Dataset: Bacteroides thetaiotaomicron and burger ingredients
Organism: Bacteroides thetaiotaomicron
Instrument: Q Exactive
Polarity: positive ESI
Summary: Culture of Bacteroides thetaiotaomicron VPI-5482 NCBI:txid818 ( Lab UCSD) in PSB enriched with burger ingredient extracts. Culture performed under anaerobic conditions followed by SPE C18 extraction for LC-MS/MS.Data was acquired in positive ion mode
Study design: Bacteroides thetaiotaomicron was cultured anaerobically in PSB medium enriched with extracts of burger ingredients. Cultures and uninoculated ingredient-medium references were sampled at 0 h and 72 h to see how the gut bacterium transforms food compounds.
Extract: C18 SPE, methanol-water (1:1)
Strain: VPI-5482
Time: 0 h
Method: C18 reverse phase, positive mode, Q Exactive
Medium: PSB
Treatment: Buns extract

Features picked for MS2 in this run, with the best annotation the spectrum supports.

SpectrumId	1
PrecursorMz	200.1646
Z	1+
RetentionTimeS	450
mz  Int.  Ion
55.055  12  C4H7+ (loss of C7H15NO2)
67.055  9  C5H7+ (loss of C6H15NO2)
71.050  12  C4H7O+ (loss of C7H15NO)
73.065  16  C4H9O+ (loss of C7H13NO)
81.070  89  C6H9+ (loss of C5H13NO2)
83.086  40  C6H11+ (loss of C5H11NO2)
91.054  11  C7H7+ (loss of C4H15NO2)
95.086  82  C7H11+ (loss of C4H11NO2)
97.101  23  C7H13+ (loss of C4H9NO2)
105.070  23  C8H9+ (loss of C3H13NO2)
107.086  31  C8H11+ (loss of C3H11NO2)
121.101  14  C9H13+ (loss of C2H9NO2)
137.133  100  C10H17+ (loss of CH5NO2)
147.117  79  C11H15+ (loss of 2 H2O + NH3)
155.143  14  C10H19O+ (loss of CH3NO)
165.128  19  C11H17O+ (loss of H2O + NH3)
183.138  31  C11H19O2+ (loss of NH3)
200.165  25  C11H22NO2+ precursor
//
Ion formula C11H22NO2+; adduct and structure open. Estimated probability 0.99.

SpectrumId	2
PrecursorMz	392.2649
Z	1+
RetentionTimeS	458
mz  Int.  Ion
69.070  5  C5H9+
81.070  3
83.086  5  C6H11+
91.889  4
95.085  4  C7H11+
97.065  4
97.101  7  C7H13+
100.076  3
107.086  4
111.080  2
121.101  6  C9H13+
135.117  3
149.024  7  C8H5O3+
150.027  5
177.164  16  C13H21+
195.174  17  C13H23O+ (loss of C6H15NO6)
212.201  100  C13H26NO+ (loss of C6H12O6)
230.211  6  C13H28NO2+ (loss of C6H10O5)
//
C19H38NO7+; most likely C19H37NO7 as [M+H]+. No structure assigned. Likely class: Fatty Acyls. Estimated probability 0.93.

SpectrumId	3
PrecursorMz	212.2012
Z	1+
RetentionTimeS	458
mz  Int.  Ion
55.055  25  C4H7+ (loss of C9H19NO)
57.070  20  C4H9+ (loss of C9H17NO)
69.070  53  C5H9+ (loss of C8H17NO)
81.070  33  C6H9+ (loss of C7H17NO)
83.086  45  C6H11+ (loss of C7H15NO)
95.086  39  C7H11+ (loss of C6H15NO)
97.065  17  C6H9O+ (loss of C7H17N)
97.101  66  C7H13+ (loss of C6H13NO)
100.076  25  C5H10NO+ (loss of C8H16)
107.086  21  C8H11+ (loss of C5H15NO)
111.080  25  C7H11O+ (loss of C6H15N)
111.117  22  C8H15+ (loss of C5H11NO)
114.091  21  C6H12NO+ (loss of C7H14)
121.101  39
135.117  25  C10H15+ (loss of C3H11NO)
177.164  94  C13H21+ (loss of H2O + NH3)
195.174  44  C13H23O+ (loss of NH3)
212.201  100  C13H26NO+ precursor
//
Ion formula C13H26NO+; adduct and structure open. Estimated probability 1.00. May be an in-source fragment of 2.

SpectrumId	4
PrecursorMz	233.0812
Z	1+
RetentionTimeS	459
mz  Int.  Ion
86.097  5
115.054  5  C9H7+ (loss of C4H6O4)
120.081  4
129.070  10  C10H9+ (loss of C3H4O4)
132.958  7
135.044  61  C8H7O2+ (loss of C5H6O2)
143.049  13  C10H7O+ (loss of C3H6O3)
145.065  13  C10H9O+ (loss of C3H4O3)
157.065  18  C11H9O+ (loss of C2H4O3)
173.060  100  C11H9O2+ (loss of C2H4O2)
185.060  42  C12H9O2+ (loss of CH4O2)
186.068  8
187.075  18  C12H11O2+ (loss of CH2O2)
188.144  10
191.972  16
203.070  5  C12H11O3+ (loss of CH2O)
215.070  21  C13H11O3+ (loss of H2O)
233.081  10  C13H13O4+ precursor
//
Ion formula C13H13O4+; adduct and structure open. Likely class: Benzodioxoles. Estimated probability 1.00.

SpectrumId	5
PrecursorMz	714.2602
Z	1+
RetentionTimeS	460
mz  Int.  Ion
69.034  4  C4H5O+
70.066  6
81.034  5  C5H5O+
85.029  40  C4H5O2+
97.028  11  C5H5O2+
109.029  4  C6H5O2+
127.039  15  C6H7O3+
135.044  100  C8H7O2+
145.050  17  C6H9O4+
157.065  3
163.060  2
173.060  33  C11H9O2+
185.060  8  C12H9O2+
187.076  6  C12H11O2+
200.139  2
203.070  33  C12H11O3+
215.070  18  C13H11O3+
233.081  34  C13H13O4+
//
C32H44NO17+; most likely C32H40O17 as [M+NH4]+. No structure assigned. Estimated probability 0.99.
Structure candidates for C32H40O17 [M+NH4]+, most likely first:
  Sesamolinol 4'-O-b-glucosyl (1->6)-O-b-glucoside, COc1cc(OC2OCC3C(c4ccc5c(c4)OCO5)OCC23)ccc1OC1OC(COC2OC(CO)C(O)C(O)C2O)C(O)C(O)C1O (0.18)
  other (0.82)

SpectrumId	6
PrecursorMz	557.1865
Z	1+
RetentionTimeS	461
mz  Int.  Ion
55.018  2
70.066  3
81.034  5  C5H5O+
85.028  2
111.923  1
129.070  3
135.044  100  C8H7O2+
143.049  2
145.065  4
157.065  7  C11H9O+
173.060  68  C11H9O2+
185.060  21  C12H9O2+
186.878  1
187.075  15  C12H11O2+
197.060  4
203.070  24  C12H11O3+
215.071  30  C13H11O3+
233.081  26  C13H13O4+
//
Tentative composition C25H33O14+. Estimated probability 0.84.

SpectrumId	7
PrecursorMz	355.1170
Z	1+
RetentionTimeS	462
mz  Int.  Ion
135.044  48  C8H7O2+
135.080  36  C9H11O+
139.039  66  C7H7O3+
153.055  72  C8H9O3+
173.060  20  C11H9O2+ (loss of C9H10O4)
185.060  100  C12H9O2+ (loss of C8H10O4)
187.076  63  C12H11O2+ (loss of C8H8O4)
203.070  17  C12H11O3+ (loss of C8H8O3)
235.076  21  C16H11O2+ (loss of C4H8O4)
247.076  20  C17H11O2+ (loss of C3H8O4)
253.050  19  C15H9O4+ (loss of C5H10O2)
263.071  23  C17H11O3+ (loss of C3H8O3)
275.072  20  C18H11O3+ (loss of C2H8O3)
277.087  20  C18H13O3+ (loss of C2H6O3)
293.081  62  C18H13O4+ (loss of C2H6O2)
305.081  62  C19H13O4+ (loss of CH6O2)
325.108  26  C19H17O5+ (loss of CH2O)
337.108  51  C20H17O5+ (loss of H2O)
//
Ion formula C20H19O6+; adduct and structure open. Estimated probability 0.99.

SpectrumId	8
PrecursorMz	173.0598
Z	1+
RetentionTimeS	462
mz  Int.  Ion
67.055  1
72.938  1
90.948  2
91.887  1
109.101  1
110.105  1
115.054  52  C9H7+ (loss of C2H2O2)
117.070  4  C9H9+ (loss of C2O2)
122.020  1
132.003  1
143.049  53  C10H7O+ (loss of CH2O)
145.065  1
149.961  2
150.014  1
161.060  7
173.060  100  C11H9O2+ precursor
//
Ion formula C11H9O2+; adduct and structure open. Estimated probability 1.00.

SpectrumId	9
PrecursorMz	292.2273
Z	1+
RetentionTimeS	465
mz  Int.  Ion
69.070  19  C5H9+
81.070  32  C6H9+
83.086  35  C6H11+
93.070  19  C7H9+ (loss of C11H21NO2)
97.065  35  C6H9O+ (loss of C12H21NO)
105.070  19  C8H9+ (loss of C10H21NO2)
107.086  31  C8H11+ (loss of C10H19NO2)
119.086  25  C9H11+ (loss of C9H19NO2)
121.101  19  C9H13+ (loss of C9H17NO2)
133.101  22  C10H13+ (loss of C8H17NO2)
145.101  24  C11H13+ (loss of C7H17NO2)
147.117  24  C11H15+ (loss of C7H15NO2)
149.096  25  C10H13O+ (loss of C8H17NO)
163.112  24  C11H15O+ (loss of C7H15NO)
239.180  19  C18H23+ (loss of 2 H2O + NH3)
257.190  27  C18H25O+ (loss of H2O + NH3)
275.201  100  C18H27O2+ (loss of NH3)
292.227  30  C18H30NO2+ precursor
//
Ion formula C18H30NO2+; adduct and structure open. Estimated probability 1.00.

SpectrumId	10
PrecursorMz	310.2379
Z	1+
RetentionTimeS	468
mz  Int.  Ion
67.055  37  C5H7+
81.070  59  C6H9+
83.086  52  C6H11+
93.070  40  C7H9+
95.086  32  C7H11+
105.070  30  C8H9+
107.086  36  C8H11+
119.086  48  C9H11+ (loss of C9H21NO3)
121.101  36  C9H13+ (loss of C9H19NO3)
133.101  53  C10H13+ (loss of C8H19NO3)
145.101  32  C11H13+ (loss of C7H19NO3)
147.117  41  C11H15+ (loss of C7H17NO3)
149.096  30  C10H13O+ (loss of C8H19NO2)
149.133  28  C11H17+ (loss of C7H15NO3)
159.117  38  C12H15+ (loss of C6H17NO3)
257.190  32  C18H25O+ (loss of 2 H2O + NH3)
275.201  100  C18H27O2+ (loss of H2O + NH3)
292.228  34  C18H30NO2+ (loss of H2O)
//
Ion formula C18H32NO3+; adduct and structure open. Estimated probability 0.99.

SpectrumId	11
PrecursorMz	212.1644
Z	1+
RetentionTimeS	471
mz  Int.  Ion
67.055  67  C5H7+ (loss of C7H15NO2)
69.070  18  C5H9+ (loss of C7H13NO2)
79.054  24  C6H7+ (loss of C6H15NO2)
81.070  95  C6H9+ (loss of C6H13NO2)
83.086  25  C6H11+ (loss of C6H11NO2)
93.070  71  C7H9+ (loss of C5H13NO2)
95.086  26  C7H11+ (loss of C5H11NO2)
97.065  19  C6H9O+ (loss of C6H13NO)
107.086  35  C8H11+ (loss of C4H11NO2)
121.101  24  C9H13+ (loss of C3H9NO2)
131.086  16  C10H11+ (loss of C2H11NO2)
133.101  31  C10H13+ (loss of C2H9NO2)
135.117  39  C10H15+ (loss of C2H7NO2)
149.133  100  C11H17+ (loss of CH5NO2)
159.117  56  C12H15+ (loss of 2 H2O + NH3)
177.127  30  C12H17O+ (loss of H2O + NH3)
195.138  36  C12H19O2+ (loss of NH3)
212.165  16  C12H22NO2+ precursor
//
Ion formula C12H22NO2+; adduct and structure open. Estimated probability 1.00.

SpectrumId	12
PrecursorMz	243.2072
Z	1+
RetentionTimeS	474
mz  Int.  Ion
67.055  2
69.070  2
81.070  6  C6H9+ (loss of C7H18N2O2)
83.086  4  C6H11+ (loss of C7H16N2O2)
95.086  3
97.101  3
107.086  4  C8H11+ (loss of C5H16N2O2)
109.101  2
121.101  3
124.112  2
163.148  9  C12H19+ (loss of CH8N2O2)
173.133  3
180.175  20  C12H22N+ (loss of CH5NO2)
181.159  3
198.185  5  C12H24NO+ (loss of CH3NO)
208.170  11  C13H22NO+ (loss of H2O + NH3)
226.180  100  C13H24NO2+ (loss of NH3)
243.207  10  C13H27N2O2+ precursor
//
C13H27N2O2+; most likely C13H26N2O2 as [M+H]+. No structure assigned. Likely class: Fatty Acyls. Estimated probability 0.90.
Structure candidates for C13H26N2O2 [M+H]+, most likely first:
  tridecanediamide, NC(=O)CCCCCCCCCCCC(N)=O (0.39)
  other (0.61)

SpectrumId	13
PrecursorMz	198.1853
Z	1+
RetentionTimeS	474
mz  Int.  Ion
55.055  20  C4H7+ (loss of C8H17NO)
57.070  17  C4H9+ (loss of C8H15NO)
69.070  27  C5H9+ (loss of C7H15NO)
81.070  29  C6H9+ (loss of C6H15NO)
83.086  72  C6H11+ (loss of C6H13NO)
95.086  19  C7H11+ (loss of C5H13NO)
97.065  16  C6H9O+ (loss of C6H15N)
97.101  49  C7H13+ (loss of C5H11NO)
100.076  22  C5H10NO+ (loss of C7H14)
107.086  34  C8H11+ (loss of C4H13NO)
111.081  21  C7H11O+ (loss of C5H13N)
114.091  26  C6H12NO+ (loss of C6H12)
121.101  20  C9H13+ (loss of C3H11NO)
125.096  21  C8H13O+ (loss of C4H11N)
128.107  22  C7H14NO+ (loss of C5H10)
163.148  100  C12H19+ (loss of H2O + NH3)
181.159  44  C12H21O+ (loss of NH3)
198.185  84  C12H24NO+ precursor
//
Ion formula C12H24NO+; adduct and structure open. Estimated probability 1.00.

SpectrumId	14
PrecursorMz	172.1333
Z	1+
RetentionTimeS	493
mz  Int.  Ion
55.055  1
59.050  3
67.055  47  C5H7+ (loss of C4H11NO2)
71.049  3
81.070  5  C6H9+ (loss of C3H9NO2)
83.086  4  C6H11+ (loss of C3H7NO2)
85.065  2
91.054  3
93.070  2
95.086  7  C7H11+ (loss of C2H7NO2)
109.101  100  C8H13+ (loss of CH5NO2)
111.081  4
119.086  8  C9H11+ (loss of 2 H2O + NH3)
121.008  2
137.096  7  C9H13O+ (loss of H2O + NH3)
139.018  2
155.107  22  C9H15O2+ (loss of NH3)
172.133  3  C9H18NO2+ precursor
//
Ion formula C9H18NO2+; adduct and structure open. Estimated probability 1.00.

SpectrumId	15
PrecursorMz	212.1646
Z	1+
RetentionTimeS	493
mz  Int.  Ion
67.055  65  C5H7+ (loss of C7H15NO2)
69.070  17  C5H9+ (loss of C7H13NO2)
79.054  23  C6H7+ (loss of C6H15NO2)
81.070  100  C6H9+ (loss of C6H13NO2)
83.086  25  C6H11+ (loss of C6H11NO2)
91.054  16  C7H7+ (loss of C5H15NO2)
93.070  73  C7H9+ (loss of C5H13NO2)
95.086  27  C7H11+ (loss of C5H11NO2)
97.065  19  C6H9O+ (loss of C6H13NO)
107.086  37  C8H11+ (loss of C4H11NO2)
117.070  16  C9H9+ (loss of C3H13NO2)
121.101  25  C9H13+ (loss of C3H9NO2)
133.101  29  C10H13+ (loss of C2H9NO2)
135.117  38  C10H15+ (loss of C2H7NO2)
149.133  98  C11H17+ (loss of CH5NO2)
159.117  52  C12H15+ (loss of 2 H2O + NH3)
177.127  28  C12H17O+ (loss of H2O + NH3)
195.138  42  C12H19O2+ (loss of NH3)
//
Ion formula C12H22NO2+; adduct and structure open. Estimated probability 1.00.

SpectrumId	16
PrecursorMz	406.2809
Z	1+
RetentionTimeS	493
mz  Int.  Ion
69.070  7  C5H9+
81.070  3
83.086  4
95.086  4  C7H11+
97.101  4
100.076  3
107.086  3
109.101  4  C8H13+
111.117  2
114.092  2
121.101  4  C9H13+
125.096  2
135.117  5  C10H15+
149.133  4
191.180  16  C14H23+
209.190  15  C14H25O+ (loss of C6H15NO6)
226.217  100  C14H28NO+ (loss of C6H12O6)
244.227  5  C14H30NO2+ (loss of C6H10O5)
//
C20H40NO7+; most likely C20H39NO7 as [M+H]+. No structure assigned. Likely class: Fatty Acyls. Estimated probability 0.96.

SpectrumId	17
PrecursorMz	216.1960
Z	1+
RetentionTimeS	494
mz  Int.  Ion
55.055  13  C4H7+ (loss of C8H19NO2)
57.070  10  C4H9+ (loss of C8H17NO2)
69.070  16  C5H9+ (loss of C7H17NO2)
81.070  22  C6H9+ (loss of C6H17NO2)
83.086  44  C6H11+ (loss of C6H15NO2)
93.070  9  C7H9+ (loss of C5H17NO2)
95.086  14  C7H11+ (loss of C5H15NO2)
97.065  15  C6H9O+ (loss of C6H17NO)
97.101  32  C7H13+ (loss of C5H13NO2)
100.076  14  C5H10NO+ (loss of C7H16O)
107.086  21  C8H11+ (loss of C4H15NO2)
111.081  14  C7H11O+ (loss of C5H15NO)
114.091  16  C6H12NO+ (loss of C6H14O)
121.101  15  C9H13+ (loss of C3H13NO2)
128.107  10  C7H14NO+ (loss of C5H12O)
163.148  83  C12H19+ (loss of 2 H2O + NH3)
181.159  53  C12H21O+ (loss of H2O + NH3)
198.185  100  C12H24NO+ (loss of H2O)
//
Ion formula C12H26NO2+; adduct and structure open. Estimated probability 1.00.

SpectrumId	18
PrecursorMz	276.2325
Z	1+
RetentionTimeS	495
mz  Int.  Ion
81.070  22  C6H9+ (loss of C12H21NO)
93.070  25  C7H9+ (loss of C11H21NO)
105.070  23  C8H9+ (loss of C10H21NO)
107.086  21  C8H11+ (loss of C10H19NO)
119.086  39  C9H11+ (loss of C9H19NO)
121.101  26  C9H13+ (loss of C9H17NO)
133.101  32  C10H13+ (loss of C8H17NO)
135.117  24  C10H15+ (loss of C8H15NO)
147.117  33  C11H15+ (loss of C7H15NO)
149.133  21  C11H17+ (loss of C7H13NO)
161.133  65  C12H17+ (loss of C6H13NO)
163.148  21  C12H19+ (loss of C6H11NO)
171.117  22
175.148  66  C13H19+ (loss of C5H11NO)
217.195  52  C16H25+ (loss of C2H5NO)
241.195  58  C18H25+ (loss of H2O + NH3)
259.206  100  C18H27O+ (loss of NH3)
276.233  63  C18H30NO+ precursor
//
Ion formula C18H30NO+; adduct and structure open. Estimated probability 0.98.

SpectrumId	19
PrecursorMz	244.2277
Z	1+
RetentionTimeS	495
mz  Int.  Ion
57.070  10  C4H9+ (loss of C10H21NO2)
69.070  34  C5H9+ (loss of C9H21NO2)
81.070  12  C6H9+ (loss of C8H21NO2)
83.086  25  C6H11+ (loss of C8H19NO2)
95.085  13  C7H11+ (loss of C7H19NO2)
97.101  16  C7H13+ (loss of C7H17NO2)
100.076  14  C5H10NO+ (loss of C9H20O)
109.101  15  C8H13+ (loss of C6H17NO2)
111.081  9  C7H11O+ (loss of C7H19NO)
111.117  10  C8H15+ (loss of C6H15NO2)
114.092  12  C6H12NO+ (loss of C8H18O)
121.101  16  C9H13+ (loss of C5H17NO2)
128.107  10  C7H14NO+ (loss of C7H16O)
135.117  17
149.133  12  C11H17+ (loss of C3H13NO2)
191.180  45  C14H23+ (loss of 2 H2O + NH3)
209.190  33  C14H25O+ (loss of H2O + NH3)
226.217  100  C14H28NO+ (loss of H2O)
//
Ion formula C14H30NO2+; adduct and structure open. Estimated probability 1.00.

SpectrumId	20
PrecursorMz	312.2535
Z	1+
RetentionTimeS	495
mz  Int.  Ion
67.055  44  C5H7+
81.070  65  C6H9+
85.101  74  C6H13+
93.070  49  C7H9+
95.086  42  C7H11+
107.086  34  C8H11+
109.101  38  C8H13+
113.096  68  C7H13O+ (loss of C11H21NO2)
135.117  37  C10H15+ (loss of C8H19NO3)
147.117  51  C11H15+ (loss of C7H19NO3)
149.133  56  C11H17+ (loss of C7H17NO3)
165.128  77  C11H17O+ (loss of C7H17NO2)
172.133  34  C9H18NO2+ (loss of C9H16O)
182.154  52  C11H20NO+ (loss of C7H14O2)
195.138  40  C12H19O2+ (loss of C6H15NO)
212.165  47  C12H22NO2+ (loss of C6H12O)
277.217  100  C18H29O2+ (loss of H2O + NH3)
294.243  43  C18H32NO2+ (loss of H2O)
//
Ion formula C18H34NO3+; adduct and structure open. Estimated probability 1.00.

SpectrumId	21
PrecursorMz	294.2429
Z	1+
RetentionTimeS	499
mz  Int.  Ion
67.055  37  C5H7+
69.070  22  C5H9+
71.086  25  C5H11+
79.054  19  C6H7+
81.070  35  C6H9+
93.070  35  C7H9+
95.086  25  C7H11+ (loss of C11H21NO2)
107.086  39  C8H11+ (loss of C10H21NO2)
109.101  27  C8H13+ (loss of C10H19NO2)
121.101  25  C9H13+ (loss of C9H19NO2)
135.117  24  C10H15+ (loss of C8H17NO2)
147.117  23  C11H15+ (loss of C7H17NO2)
161.133  24  C12H17+ (loss of C6H15NO2)
165.128  19  C11H17O+ (loss of C7H15NO)
170.118  60  C9H16NO2+ (loss of C9H16)
259.206  26  C18H27O+ (loss of H2O + NH3)
277.217  100  C18H29O2+ (loss of NH3)
294.243  23  C18H32NO2+ precursor
//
Ion formula C18H32NO2+; adduct and structure open. Estimated probability 0.98.

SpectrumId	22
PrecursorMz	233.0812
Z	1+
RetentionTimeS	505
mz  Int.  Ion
55.018  3
115.054  3
129.070  14  C10H9+ (loss of C3H4O4)
132.959  3
135.044  21  C8H7O2+ (loss of C5H6O2)
143.049  10  C10H7O+ (loss of C3H6O3)
145.065  9  C10H9O+ (loss of C3H4O3)
157.065  27  C11H9O+ (loss of C2H4O3)
159.044  3
173.060  100  C11H9O2+ (loss of C2H4O2)
185.060  43  C12H9O2+ (loss of CH4O2)
186.067  11  C12H10O2+•
187.075  30  C12H11O2+ (loss of CH2O2)
191.972  7
197.060  8  C13H9O2+ (loss of 2 H2O)
203.070  4
215.070  31  C13H11O3+ (loss of H2O)
233.081  7  C13H13O4+ precursor
//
Ion formula C13H13O4+; adduct and structure open. Likely class: Benzodioxoles. Estimated probability 1.00.

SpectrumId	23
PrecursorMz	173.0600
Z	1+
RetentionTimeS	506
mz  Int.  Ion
67.055  2
72.937  1
74.097  2
90.948  4
100.112  1
109.101  3
110.104  1
113.963  1
115.054  52  C9H7+ (loss of C2H2O2)
117.070  4  C9H9+ (loss of C2O2)
122.019  1
143.049  62  C10H7O+ (loss of CH2O)
145.065  1
149.961  4
150.014  2
161.060  8
167.971  1
173.060  100  C11H9O2+ precursor
//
Ion formula C11H9O2+; adduct and structure open. Estimated probability 1.00.

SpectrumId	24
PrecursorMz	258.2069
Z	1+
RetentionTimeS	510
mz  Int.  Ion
57.034  12  C3H5O+
67.055  14  C5H7+ (loss of C9H21NO3)
81.070  35  C6H9+ (loss of C8H19NO3)
93.070  12  C7H9+ (loss of C7H19NO3)
95.086  46  C7H11+ (loss of C7H17NO3)
107.086  14  C8H11+ (loss of C6H17NO3)
109.101  20  C8H13+ (loss of C6H15NO3)
121.101  23  C9H13+ (loss of C5H15NO3)
133.101  15  C10H13+ (loss of C4H15NO3)
135.117  20  C10H15+ (loss of C4H13NO3)
147.117  17  C11H15+ (loss of C3H13NO3)
177.164  14  C13H21+ (loss of CH7NO3)
187.148  26  C14H19+ (loss of H9NO3)
195.175  30  C13H23O+ (loss of CH5NO2)
205.159  12  C14H21O+ (loss of 2 H2O + NH3)
223.169  100  C14H23O2+ (loss of H2O + NH3)
240.196  47  C14H26NO2+ (loss of H2O)
241.179  11  C14H25O3+ (loss of NH3)
//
Ion formula C14H28NO3+; adduct and structure open. Estimated probability 1.00.

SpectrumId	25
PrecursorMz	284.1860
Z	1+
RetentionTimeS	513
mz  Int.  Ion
67.055  16  C5H7+
79.054  5  C6H7+
81.070  20  C6H9+
83.086  6  C6H11+
90.055  100  C3H8NO2+ (loss of C12H18O2)
91.054  5  C7H7+ (loss of C8H19NO4)
93.070  15  C7H9+ (loss of C8H17NO4)
95.086  5  C7H11+ (loss of C8H15NO4)
107.085  6  C8H11+ (loss of C7H15NO4)
133.101  8  C10H13+ (loss of C5H13NO4)
135.117  9  C10H15+ (loss of C5H11NO4)
149.133  18  C11H17+ (loss of C4H9NO4)
159.117  8  C12H15+ (loss of C3H11NO4)
177.127  5  C12H17O+ (loss of C3H9NO3)
195.139  9  C12H19O2+ (loss of C3H7NO2)
238.180  26  C14H24NO2+ (loss of CH2O2)
266.175  7  C15H24NO3+ (loss of H2O)
284.188  8  C15H26NO4+ precursor
//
Ion formula C15H26NO4+; adduct and structure open. Likely class: Carboxylic acids and derivatives. Estimated probability 0.99.

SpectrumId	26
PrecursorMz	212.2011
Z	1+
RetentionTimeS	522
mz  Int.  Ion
55.055  34  C4H7+ (loss of C9H19NO)
69.070  64  C5H9+ (loss of C8H17NO)
81.070  70  C6H9+ (loss of C7H17NO)
83.086  60  C6H11+ (loss of C7H15NO)
93.070  35  C7H9+ (loss of C6H17NO)
95.086  57  C7H11+ (loss of C6H15NO)
97.065  31  C6H9O+ (loss of C7H17N)
97.101  67  C7H13+ (loss of C6H13NO)
100.076  30  C5H10NO+ (loss of C8H16)
107.086  35  C8H11+ (loss of C5H15NO)
111.080  28  C7H11O+ (loss of C6H15N)
114.091  34  C6H12NO+ (loss of C7H14)
121.101  56
135.117  35  C10H15+ (loss of C3H11NO)
149.133  40  C11H17+ (loss of C2H9NO)
177.164  87  C13H21+ (loss of H2O + NH3)
195.175  46  C13H23O+ (loss of NH3)
212.201  100  C13H26NO+ precursor
//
Ion formula C13H26NO+; adduct and structure open. Estimated probability 1.00.

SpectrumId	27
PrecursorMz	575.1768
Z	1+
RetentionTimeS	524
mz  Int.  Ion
69.034  9  C4H5O+
81.034  12  C5H5O+
85.028  5  C4H5O2+
97.028  6  C5H5O2+
109.028  17  C6H5O2+
127.039  11  C6H7O3+
135.044  100  C8H7O2+
137.024  7  C7H5O3+
151.039  26  C8H7O3+
173.060  28  C11H9O2+
185.060  35  C12H9O2+
187.060  14  C8H11O5+
187.075  7  C12H11O2+
203.071  24  C12H11O3+
215.070  9  C13H11O3+
233.081  15  C13H13O4+
293.081  5  C18H13O4+
335.093  9
//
C28H31O13+; most likely C28H30O13 as [M+H]+. No structure assigned. Likely class: Lignan glycosides. Estimated probability 0.92.
Structure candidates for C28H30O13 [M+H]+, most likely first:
  CC(=O)OCC1OC(Oc2cc3c(cc2C2OCC4C(c5ccc6c(c5)OCO6)OCC24)OCO3)C(O)C(O)C1O (in silico) (0.19)
  other (0.81)

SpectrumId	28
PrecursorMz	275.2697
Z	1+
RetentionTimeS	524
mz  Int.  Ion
55.055  2
69.070  4
81.070  3
83.086  3
95.086  6  C7H11+ (loss of C8H24N2O2)
97.101  4  C7H13+ (loss of C8H22N2O2)
107.086  2
109.101  3
111.081  3
114.091  2
121.101  4
128.107  4
133.101  3
135.117  3
142.122  3
177.164  16
195.175  11
212.201  100  C13H26NO+ (loss of C2H9NO)
//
Ion formula C15H35N2O2+; adduct and structure open. Another ion of the same compound would help confirm this. Estimated probability 0.91.

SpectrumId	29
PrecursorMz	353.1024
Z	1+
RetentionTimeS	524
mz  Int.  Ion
135.044  13  C8H7O2+
137.024  35  C7H5O3+
151.039  55  C8H7O3+
173.060  9  C11H9O2+ (loss of C9H8O4)
185.060  100  C12H9O2+ (loss of C8H8O4)
186.067  19  C12H10O2+•
187.076  11  C12H11O2+ (loss of C8H6O4)
215.071  8  C13H11O3+ (loss of C7H6O3)
219.081  5  C16H11O+ (loss of C4H6O5)
235.076  5  C16H11O2+ (loss of C4H6O4)
247.077  9
277.087  16  C18H13O3+ (loss of C2H4O3)
278.058  7
293.081  16  C18H13O4+ (loss of C2H4O2)
305.081  36  C19H13O4+ (loss of CH4O2)
323.093  12
335.092  34  C20H15O5+ (loss of H2O)
353.103  9  C20H17O6+ precursor
//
Ion formula C20H17O6+; adduct and structure open. Estimated probability 1.00.
